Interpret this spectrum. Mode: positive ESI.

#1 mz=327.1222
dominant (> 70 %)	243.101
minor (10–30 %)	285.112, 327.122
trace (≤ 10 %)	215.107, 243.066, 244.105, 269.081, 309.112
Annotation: Ion C19H19O5+, likely [M+H]+ of C19H18O5; structure open. tR 316 s.
Peak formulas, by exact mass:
327.122 C19H19O5+ (precursor)
309.112 C19H17O4+ (H2O lost)
285.112 C17H17O4+ (C2H2O lost)
269.081 C16H13O4+ (C3H6O lost)
243.101 C15H15O3+ (C4H4O2 lost)
215.107 C14H15O2+ (C5H4O3 lost)
Structure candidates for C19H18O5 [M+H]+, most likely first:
CC(=O)CC1=CC2=CCCc3c4c(cc(c32)O1)OC(C)(O)CC4=O 14%
CCCCc1cc(=O)c2c(Cc3cc(O)cc(=O)o3)cccc2o1 (in silico) 8%
Unguinol, CC=C(C)c1cc(O)c(C)c2c1Oc1cc(O)cc(C)c1C(=O)O2 5%
something else 73%

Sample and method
Species: Streptomyces sp.
MS platform: Q Exactive
Sample metadata: extract: methanol; material: culture extract; method: C18 reversed phase, positive mode DDA, Q Exactive; time: 14 days; medium: ISP-2 agar
Data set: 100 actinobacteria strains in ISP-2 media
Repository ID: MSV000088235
